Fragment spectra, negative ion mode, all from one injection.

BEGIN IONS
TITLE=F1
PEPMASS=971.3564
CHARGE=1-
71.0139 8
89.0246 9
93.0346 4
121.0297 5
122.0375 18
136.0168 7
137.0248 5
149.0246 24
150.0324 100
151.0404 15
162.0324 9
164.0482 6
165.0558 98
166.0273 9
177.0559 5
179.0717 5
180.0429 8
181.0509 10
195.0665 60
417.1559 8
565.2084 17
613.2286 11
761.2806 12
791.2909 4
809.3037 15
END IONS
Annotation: C48H59O21-; most likely C48H60O21 as [M-H]-. No structure assigned. Class: Lignan glycosides. Collision energy 27.5.
Fragment ions: 809.3037 = C42H49O16-; 791.2909 = C42H47O15-; 761.2806 = C41H45O14-; 613.2286 = C32H37O12-; 565.2084 = C31H33O10-; 417.1559 = C22H25O8-; 195.0665 = C10H11O4-; 181.0509 = C9H9O4-; 179.0717 = C10H11O3-; 177.0559 = C10H9O3-; 165.0558 = C9H9O3-; 151.0404 = C8H7O3-; 150.0324 = C8H6O3-•; 149.0246 = C8H5O3-; 137.0248 = C7H5O3-; 122.0375 = C7H6O2-•; 121.0297 = C7H5O2-; 93.0346 = C6H5O-; 89.0246 = C3H5O3-; 71.0139 = C3H3O2-

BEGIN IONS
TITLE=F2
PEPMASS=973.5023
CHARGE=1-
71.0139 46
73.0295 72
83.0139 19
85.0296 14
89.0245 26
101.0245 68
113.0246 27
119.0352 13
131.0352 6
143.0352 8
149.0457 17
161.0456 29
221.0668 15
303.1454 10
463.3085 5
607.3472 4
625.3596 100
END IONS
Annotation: The ion is C48H77O20-. Collision energy 27.5.
Fragment ions: 625.3596 = C33H53O11-; 607.3472 = C33H51O10-; 463.3085 = C27H43O6-; 303.1454 = C14H23O7-; 221.0668 = C8H13O7-; 161.0456 = C6H9O5-; 149.0457 = C5H9O5-; 143.0352 = C6H7O4-; 131.0352 = C5H7O4-; 119.0352 = C4H7O4-; 113.0246 = C5H5O3-; 101.0245 = C4H5O3-; 89.0245 = C3H5O3-; 85.0296 = C4H5O2-; 83.0139 = C4H3O2-; 73.0295 = C3H5O2-; 71.0139 = C3H3O2-

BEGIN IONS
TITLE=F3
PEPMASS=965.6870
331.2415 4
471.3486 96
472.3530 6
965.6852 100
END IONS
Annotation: Unknown. Collision energy 27.5.

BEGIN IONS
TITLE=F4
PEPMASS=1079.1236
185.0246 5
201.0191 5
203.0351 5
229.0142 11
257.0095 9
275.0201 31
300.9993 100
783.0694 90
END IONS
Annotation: Unknown. Collision energy 27.5.

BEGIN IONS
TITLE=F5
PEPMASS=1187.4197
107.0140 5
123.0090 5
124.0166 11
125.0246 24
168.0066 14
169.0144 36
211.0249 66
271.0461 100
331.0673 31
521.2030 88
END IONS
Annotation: Not annotated. Collision energy 27.5.

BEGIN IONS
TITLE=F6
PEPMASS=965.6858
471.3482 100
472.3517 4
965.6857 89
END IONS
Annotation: Unassigned. Collision energy 27.5.

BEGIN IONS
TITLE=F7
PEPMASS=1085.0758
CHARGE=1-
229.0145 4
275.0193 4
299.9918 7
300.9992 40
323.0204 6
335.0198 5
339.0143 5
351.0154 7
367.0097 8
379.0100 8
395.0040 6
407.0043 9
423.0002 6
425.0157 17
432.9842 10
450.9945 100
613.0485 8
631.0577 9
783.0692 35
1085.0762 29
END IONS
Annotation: The ion is C48H29O30-. Class: Tannins. Collision energy 27.5.
Fragment ions: 1085.0762 = precursor; 613.0485 = C27H17O17-; 275.0193 = C13H7O7-

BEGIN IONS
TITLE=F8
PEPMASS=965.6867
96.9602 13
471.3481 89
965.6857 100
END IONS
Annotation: Unknown. Collision energy 27.5.

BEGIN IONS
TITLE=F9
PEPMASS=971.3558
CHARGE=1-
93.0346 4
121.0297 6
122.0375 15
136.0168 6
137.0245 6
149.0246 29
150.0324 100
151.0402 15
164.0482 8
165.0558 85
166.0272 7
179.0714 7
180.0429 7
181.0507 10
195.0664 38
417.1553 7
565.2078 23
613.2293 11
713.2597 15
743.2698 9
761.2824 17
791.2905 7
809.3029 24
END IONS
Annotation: C48H59O21-; most likely C48H60O21 as [M-H]-. No structure assigned. Class: Lignan glycosides. Collision energy 27.5.
Fragment ions: 809.3029 = C42H49O16-; 791.2905 = C42H47O15-; 761.2824 = C41H45O14-; 743.2698 = C41H43O13-; 713.2597 = C40H41O12-; 613.2293 = C32H37O12-; 565.2078 = C31H33O10-; 417.1553 = C22H25O8-; 195.0664 = C10H11O4-; 181.0507 = C9H9O4-; 179.0714 = C10H11O3-; 165.0558 = C9H9O3-; 151.0402 = C8H7O3-; 150.0324 = C8H6O3-•; 149.0246 = C8H5O3-; 137.0245 = C7H5O3-; 122.0375 = C7H6O2-•; 121.0297 = C7H5O2-; 93.0346 = C6H5O-

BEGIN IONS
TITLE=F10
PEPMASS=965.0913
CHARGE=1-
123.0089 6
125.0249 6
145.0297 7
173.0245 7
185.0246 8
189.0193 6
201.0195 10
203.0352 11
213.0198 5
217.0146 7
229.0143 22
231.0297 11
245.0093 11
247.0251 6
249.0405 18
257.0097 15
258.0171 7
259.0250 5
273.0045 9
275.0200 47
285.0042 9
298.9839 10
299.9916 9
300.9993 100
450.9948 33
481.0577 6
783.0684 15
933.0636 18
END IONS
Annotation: C42H29O27-; most likely C42H30O27 as [M-H]-. No structure assigned. Class: Tannins. Collision energy 27.5.
Fragment ions: 933.0636 = C41H25O26-; 783.0684 = C34H23O22-; 275.0200 = C13H7O7-; 259.0250 = C13H7O6-; 249.0405 = C12H9O6-; 247.0251 = C12H7O6-; 231.0297 = C12H7O5-; 203.0352 = C11H7O4-; 145.0297 = C9H5O2-; 125.0249 = C6H5O3-

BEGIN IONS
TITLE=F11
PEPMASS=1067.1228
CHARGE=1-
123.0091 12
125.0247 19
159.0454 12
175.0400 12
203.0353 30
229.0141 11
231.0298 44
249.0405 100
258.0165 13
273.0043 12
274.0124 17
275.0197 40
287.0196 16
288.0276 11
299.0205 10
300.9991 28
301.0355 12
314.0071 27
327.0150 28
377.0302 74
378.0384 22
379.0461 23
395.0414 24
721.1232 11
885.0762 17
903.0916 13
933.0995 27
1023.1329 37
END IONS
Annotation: C46H35O30-; most likely C46H36O30 as [M-H]-. No structure assigned. Class: Tannins. Collision energy 27.5.
Possible structures for C46H36O30 [M-H]- (probability): O=C1OCC2OC(=O)c3cc(O)c(O)c(O)c3-c3c(O)c(O)c(O)c4c3C(=O)OC(C2OC(=O)c2cc(O)c(O)c(O)c2-c2c1cc(O)c(O)c2O)C1OC(=O)c2c-4c(O)c(O)c(O)c2C1C(O)C(O)C(O)C(O)CO: 0.12; O=C(OC1COC(=O)c2cc(O)c(O)c(O)c2-c2c(cc(O)c(O)c2O)C(=O)OC1C1OC(=O)c2cc(O)c(O)c(O)c2-c2c(O)c(O)c(O)c3c2C(=O)OC1C3C1(O)OCC(O)C(O)C1O)c1cc(O)c(O)c(O)c1: 0.04; not listed: 0.84
Fragment ions: 1023.1329 = C45H35O28-; 933.0995 = C42H29O25-; 903.0916 = C41H27O24-; 721.1232 = C38H25O15-; 395.0414 = C20H11O9-; 379.0461 = C20H11O8-; 301.0355 = C15H9O7-; 288.0276 = C14H8O7-•; 275.0197 = C13H7O7-; 249.0405 = C12H9O6-; 231.0298 = C12H7O5-; 203.0353 = C11H7O4-; 175.0400 = C10H7O3-; 159.0454 = C10H7O2-; 125.0247 = C6H5O3-

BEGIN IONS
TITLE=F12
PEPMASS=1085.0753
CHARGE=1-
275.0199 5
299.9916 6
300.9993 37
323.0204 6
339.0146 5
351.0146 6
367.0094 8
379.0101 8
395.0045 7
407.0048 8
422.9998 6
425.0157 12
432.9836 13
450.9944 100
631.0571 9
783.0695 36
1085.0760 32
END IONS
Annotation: The ion is C48H29O30-. Class: Tannins. Collision energy 27.5.
Fragment ions: 1085.0760 = precursor; 275.0199 = C13H7O7-

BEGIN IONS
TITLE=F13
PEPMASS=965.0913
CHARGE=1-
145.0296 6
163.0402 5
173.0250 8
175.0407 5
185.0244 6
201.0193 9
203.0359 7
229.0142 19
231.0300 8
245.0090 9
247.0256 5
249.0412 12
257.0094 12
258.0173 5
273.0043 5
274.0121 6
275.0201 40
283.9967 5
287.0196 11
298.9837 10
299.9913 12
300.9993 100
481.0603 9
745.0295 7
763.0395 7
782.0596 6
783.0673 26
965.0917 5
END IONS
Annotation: C42H29O27-; most likely C42H30O27 as [M-H]-. No structure assigned. Class: Tannins. Collision energy 27.5.
Fragment ions: 965.0917 = precursor; 783.0673 = C34H23O22-; 275.0201 = C13H7O7-; 249.0412 = C12H9O6-; 247.0256 = C12H7O6-; 231.0300 = C12H7O5-; 203.0359 = C11H7O4-; 175.0407 = C10H7O3-; 163.0402 = C9H7O3-; 145.0296 = C9H5O2-

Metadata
Study organism: Stachyurus yunnanensis
MS platform: Q Exactive
Study: Reference metabolome of Stachyurus yunnanensis, several tissues, redundant spectra removed
